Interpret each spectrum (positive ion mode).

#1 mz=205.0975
strong (>30%): 188.071 [C11H10NO2+] 146.060 [C9H8NO+]
medium (5-30%): 189.074 144.081 [C10H10N+] 147.064 159.092 [C10H11N2+] 118.065 [C8H8N+]
weak (<5%): 132.081 [C9H10N+] 170.060 [C11H8NO+] 109.065 163.940 128.951 60.045 80.948 205.098 [precursor] 160.076 [C10H10NO+] 129.055 85.029
Level 2: Tryptophan | C11H12N2O2 | [M+H]+ | NC(Cc1c[nH]c2ccccc12)C(=O)O Ambiguous: O=C(O)CNCc1c[nH]c2ccccc12 fits too. (Organoheterocyclic compounds / Indoles and derivatives). RT = 1.2 min

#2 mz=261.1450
strong (>30%): 86.097 [C5H12N+] 132.102 [C6H14NO2+] 84.045 [C4H6NO+]
medium (5-30%): 164.921 198.113 [C10H16NO3+] 130.050 [C5H8NO3+] 244.118 [C11H18NO5+] 261.145 [precursor] 142.939 133.106 87.100
weak (<5%): 170.118 [C9H16NO2+] 69.070 199.116 156.103 214.043 193.996 154.163 101.127 124.023 128.977
Level 2: gamma-Glutamylleucine | C11H20N2O5 | [M+H]+ | O=C(O)C(CC(C)C)NC(=O)CCC(N)C(=O)O Stereochemistry is not determined. Compound class: Carboxylic acids and derivatives. RT = 1.0 min

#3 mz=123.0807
strong (>30%): 79.018 [C5H3O+] 123.081 [precursor] 70.013
medium (5-30%): 88.023 56.965 95.049 [C6H7O+] 67.055 [C5H7+] 96.044 100.024 95.086 [C7H11+]
weak (<5%): 81.015 82.014 61.008 112.039 97.008 81.070 84.044 107.060 79.054 93.031 83.061 87.055
C8H11O+; most likely C8H10O as [M+H]+. No structure assigned. RT = 2.0 min

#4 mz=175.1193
strong (>30%): 70.065 [C4H8N+] 116.071 [C5H10NO2+] 175.119 [precursor] 60.056
medium (5-30%): 130.098 [C5H12N3O+] 158.092 [C6H12N3O2+] 159.076 85.029 113.071 [C5H9N2O+] 160.076 112.087 [C5H10N3+] 125.003 106.992 72.081 [C4H10N+] 115.087 [C5H11N2O+] 157.109 [C6H13N4O+]
weak (<5%): 117.074 128.951 151.937 133.927 71.069 126.055
C6H14N4O2, [M+H]+: Arginine or an isomer (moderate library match). N=C(N)NCCCC(N)C(=O)O. (Organic acids and derivatives / Carboxylic acids and derivatives). RT = 0.4 min

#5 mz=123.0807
strong (>30%): 123.081 [precursor] 79.018 [C5H3O+]
medium (5-30%): 70.013 88.023 79.054 [C6H7+] 95.086 [C7H11+] 100.025 97.008 96.045 95.049 [C6H7O+] 56.965 81.070 [C6H9+] 67.055 [C5H7+] 84.045 82.014 105.070 [C8H9+]
weak (<5%): 106.008 112.040 83.061 55.935 50.000 79.052
Composition C8H11O+; not identified further. May be an in-source fragment. RT = 1.8 min

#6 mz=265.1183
strong (>30%): 130.050 [C5H8NO3+] 72.081
medium (5-30%): 84.045 [C4H6NO+] 136.076 [C8H10NO+] 91.054 [C7H7+] 129.066 [C5H9N2O2+] 131.054 83.061 [C4H7N2+] 91.889 82.945 147.077 [C5H11N2O3+] 101.071 [C4H9N2O+] 80.948
weak (<5%): 241.998 147.908 160.955 63.030
Level 3: C13H16N2O4 | [M+H]+ | Phenylacetylglutamine or isomer | NC(=O)CCC(NC(=O)Cc1ccccc1)C(=O)O. Belongs to Organic acids and derivatives / Carboxylic acids and derivatives. RT = 2.1 min

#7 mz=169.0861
strong (>30%): 123.081 [C8H11O+] 95.086 [C7H11+] 109.065 [C7H9O+]
medium (5-30%): 169.086 [precursor] 137.060 [C8H9O2+] 81.070 [C6H9+] 151.076 [C9H11O2+] 125.060 [C7H9O2+] 79.054 [C6H7+] 105.070 [C8H9+] 124.084 97.065 [C6H9O+] 111.044 [C6H7O2+] 125.108
weak (<5%): 67.055 [C5H7+] 96.089 110.068 113.060 143.070 124.112 127.076 128.020
Composition C9H13O3+; not identified further. RT = 2.2 min

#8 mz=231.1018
strong (>30%): 185.097 [C13H13O+]
medium (5-30%): 134.060 186.100 164.921
weak (<5%): 146.060 231.102 [precursor] 95.998 113.853 57.017 51.915 51.939 74.958
C14H15O3+; most likely C14H14O3 as [M+H]+. No structure assigned. RT = 1.4 min

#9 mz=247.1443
strong (>30%): 188.071 [C11H10NO2+] 60.081 [C3H10N+ protonated trimethylamine] 146.060 [C9H8NO+]
medium (5-30%): 134.060 124.087 189.074 144.081 [C10H10N+] 185.097
weak (<5%): 118.065 [C8H8N+ (*c1c[nH]c2ccccc12)] 231.102 224.927 247.144 [precursor] 74.024 147.064 176.071 61.085 135.063 132.012 132.081 159.092 217.129 150.075
[M+H]+ of Hypaphorine (C14H18N2O2); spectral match. C[N+](C)(C)C(Cc1c[nH]c2ccccc12)C(=O)[O-] No standard was run, so an isomer is possible. (Carboxylic acids and derivatives). RT = 1.5 min

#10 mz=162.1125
strong (>30%): 162.112 [precursor]
medium (5-30%): 103.039 [C4H7O3+] 60.081 [C3H10N+] 102.091 [C5H12NO+] 85.028 [C4H5O2+]
weak (<5%): 104.042 61.085 120.003
Composition C7H16NO3+; not identified further. RT = 0.3 min

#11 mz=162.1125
strong (>30%): 162.113 [precursor]
medium (5-30%): 103.039 [C4H7O3+] 139.983 60.081 [C3H10N+] 85.029 [C4H5O2+] 80.945 102.091 [C5H12NO+] 116.966
weak (<5%): 84.960 138.986 117.055 [C5H9O3+] 99.044 [C5H7O2+] 83.013 [C4H3O2+] 84.081 [C5H10N+] 57.034 [C3H5O+] 83.049 [C5H7O+] 139.030 104.042 62.982 98.956 117.980 71.049
Composition C7H16NO3+; not identified further. RT = 0.6 min

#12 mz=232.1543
strong (>30%): 85.028 [C4H5O2+] 188.074 232.155 [precursor]
medium (5-30%): 164.920 130.087 [C6H12NO2+] 185.096 186.100 173.081 [C8H13O4+] 84.081 [C5H10N+] 88.039 [C3H6NO2+] 142.069 60.081 [C3H10N+] 58.996 155.070 [C8H11O3+]
weak (<5%): 52.027
Level 3: CAR 4:0 | C11H21NO4 | [M+H]+. RT = 0.8 min

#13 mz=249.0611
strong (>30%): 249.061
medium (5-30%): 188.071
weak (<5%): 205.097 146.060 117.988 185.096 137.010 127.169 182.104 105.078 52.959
No confident match or formula. RT = 1.0 min

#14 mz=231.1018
strong (>30%): 185.097 [C13H13O+]
medium (5-30%): 175.034 186.100 85.029 [C4H5O2+]
weak (<5%): 177.091 [C11H13O2+] 164.921 119.067 130.050 77.017 80.948 51.060
C14H15O3+; most likely C14H14O3 as [M+H]+. No structure assigned. RT = 1.3 min

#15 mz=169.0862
strong (>30%): 123.081 [C8H11O+] 95.086 [C7H11+] 109.065 [C7H9O+] 81.070 [C6H9+]
medium (5-30%): 169.086 [precursor] 151.076 [C9H11O2+] 79.054 [C6H7+] 128.020 111.044 [C6H7O2+] 105.070 [C8H9+] 125.108 127.076 [C7H11O2+] 152.107 125.060 [C7H9O2+] 146.030 124.084 86.060 124.112 96.089 97.065 [C6H9O+] 67.055 [C5H7+] 100.112
Composition C9H13O3+; not identified further. May be an in-source fragment. RT = 1.8 min

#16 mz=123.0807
strong (>30%): 79.018 [C5H3O+] 123.081 [precursor] 70.013
medium (5-30%): 88.023 56.965 100.024 95.049 [C6H7O+] 95.086 [C7H11+] 79.055 [C6H7+] 96.045 82.065 82.014 67.055 [C5H7+]
weak (<5%): 81.070 [C6H9+] 84.045 61.008 112.040 81.015 83.061 78.998 72.009 83.895
C8H11O+; most likely C8H10O as [M+H]+. No structure assigned. RT = 2.2 min

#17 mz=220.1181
strong (>30%): 139.076 [C8H11O2+] 167.070 [C9H11O3+] 185.081 [C9H13O4+]
medium (5-30%): 111.081 [C7H11O+] 149.060 [C9H9O2+] 93.070 [C7H9+] 121.065 [C8H9O+] 168.074 140.079 125.060 [C7H9O2+] 186.085 203.092 [C9H15O5+]
weak (<5%): 163.034 90.977 157.086 84.960 220.118 [precursor] 85.029 97.065 95.086 178.123 152.094
C9H18NO5+; most likely C9H14O5 as [M+NH4]+. No structure assigned. RT = 0.8 min.
Structure candidates for C9H14O5 [M+NH4]+, most likely first: 4-oxononanedioic acid, O=C(O)CCCCC(=O)CCC(=O)O: 0.08; 5-oxononanedioic acid, O=C(O)CCCC(=O)CCCC(=O)O: 0.05; not listed: 0.87

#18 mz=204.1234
strong (>30%): 123.081 [C8H11O+] 187.097 [C9H15O4+] 169.086 [C9H13O3+] 141.091 [C8H13O2+] 151.076 [C9H11O2+]
medium (5-30%): 81.070 [C6H9+] 95.086 [C7H11+] 124.084 188.100 79.054 [C6H7+] 105.070 [C8H9+]
weak (<5%): 170.089 142.095 152.079 101.023 109.065 96.089 60.045 82.073 188.071
C9H18NO4+; most likely C9H14O4 as [M+NH4]+. No structure assigned. RT = 2.4 min

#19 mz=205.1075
strong (>30%): 123.081 [C8H11O+] 151.076 [C9H11O2+]
medium (5-30%): 187.097 [C9H15O4+] 188.071 95.086 [C7H11+] 81.070 [C6H9+] 141.091 [C8H13O2+] 169.086 [C9H13O3+] 146.060 124.084 105.070 [C8H9+] 79.054 [C6H7+] 60.045 80.948 109.065 [C7H9O+]
weak (<5%): 163.940 152.079 189.074 159.092 118.065 128.951 147.064
C9H17O5+; most likely C9H16O5 as [M+H]+. No structure assigned. RT = 1.8 min.
Structure candidates for C9H16O5 [M+H]+, most likely first: 4-hydroxynonanedioic acid, O=C(O)CCCCC(O)CCC(=O)O: 0.15; 3-hydroxynonanedioic acid, O=C(O)CCCCCC(O)CC(=O)O (in silico): 0.08; 2-hydroxynonanedioic acid, O=C(O)CCCCCCC(O)C(=O)O: 0.07; not listed: 0.70

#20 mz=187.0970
strong (>30%): 123.081 [C8H11O+] 95.086 [C7H11+]
medium (5-30%): 81.070 [C6H9+] 151.076 [C9H11O2+] 141.091 [C8H13O2+] 79.054 [C6H7+] 105.070 [C8H9+] 124.084 187.097 [precursor] 169.086 [C9H13O3+]
weak (<5%): 96.089 111.081 109.065 125.096 152.079 67.055 101.023 82.073 153.091 142.095 133.065 55.935
Composition C9H15O4+; not identified further. RT = 2.4 min

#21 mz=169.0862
strong (>30%): 109.065 [C7H9O+] 123.081 [C8H11O+] 128.020 81.070 [C6H9+] 111.044 [C6H7O2+] 169.086 [precursor]
medium (5-30%): 124.112 135.081 125.108 95.086 [C7H11+] 153.091 79.055 [C6H7+] 146.030 93.070 [C7H9+] 111.081 [C7H11O+] 147.026 107.086 [C8H11+] 100.112 110.009 127.076 [C7H11O2+] 83.086 [C6H11+] 128.971
C9H13O3+; most likely C9H12O3 as [M+H]+. No structure assigned. RT = 1.6 min.
Structure candidates for C9H12O3 [M+H]+, most likely first: 3,5-dimethyl-5-(2-oxopropyl)furan-2-one, CC(=O)CC1(C)C=C(C)C(=O)O1: 0.10; 3-methyl-2-(3-oxobutyl)-2H-furan-5-one, CC(=O)CCC1OC(=O)C=C1C: 0.09; CC(=O)CCC1=C(C)COC1=O (in silico): 0.06; not listed: 0.75

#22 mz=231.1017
strong (>30%): 185.097 [C13H13O+]
medium (5-30%): 186.100 164.921 134.060 170.073
weak (<5%): 91.890 83.924 95.912 75.948
C14H15O3+; most likely C14H14O3 as [M+H]+. No structure assigned. RT = 1.6 min

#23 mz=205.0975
strong (>30%): 188.071 [C11H10NO2+] 146.060 [C9H8NO+]
medium (5-30%): 189.074 144.081 [C10H10N+] 163.940 159.092 [C10H11N2+] 60.045 178.050 147.064 80.948 109.065 118.065 [C8H8N+] 128.951
weak (<5%): 170.060 [C11H8NO+] 90.948 169.086 135.945 123.080 146.962 116.053 132.164 90.977
[M+H]+ of C11H12N2O2. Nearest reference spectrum Tryptophan, NC(Cc1c[nH]c2ccccc12)C(=O)O; the fit is partial, so an isomer is as likely. The isomer O=C(O)CNCc1c[nH]c2ccccc12 fits about as well. Class: Organoheterocyclic compounds / Indoles and derivatives. RT = 1.4 min

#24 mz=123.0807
strong (>30%): 123.081 [precursor] 79.018 [C5H3O+]
medium (5-30%): 70.013 95.049 [C6H7O+] 56.965 96.044 100.024 95.086 [C7H11+] 88.023 97.008 106.008 79.054 [C6H7+] 81.070 [C6H9+]
weak (<5%): 112.039 95.061 97.076 91.888 118.035 55.935 63.887
C8H11O+; most likely C8H10O as [M+H]+. No structure assigned. RT = 1.3 min

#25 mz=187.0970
strong (>30%): 123.081 [C8H11O+] 95.086 [C7H11+] 151.076 [C9H11O2+]
medium (5-30%): 81.070 [C6H9+] 169.086 [C9H13O3+] 125.096 [C8H13O+] 111.081 [C7H11O+] 79.054 [C6H7+] 141.091 [C8H13O2+] 109.065 [C7H9O+] 124.084 105.070 [C8H9+] 187.097 [precursor] 153.091 163.941
weak (<5%): 85.029 [C4H5O2+] 119.975 128.951 93.070 [C7H9+] 107.086 [C8H11+] 105.935 55.935
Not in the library, but it fragments like Azelaic acid (O=C(O)CCCCCCCC(=O)O) offset by -2.0157 = -H2. Formula C9H14O4, [M+H]+. The scaffold is a hypothesis. RT = 2.6 min

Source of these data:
Species: Homo sapiens
Acquired on: Q Exactive
Study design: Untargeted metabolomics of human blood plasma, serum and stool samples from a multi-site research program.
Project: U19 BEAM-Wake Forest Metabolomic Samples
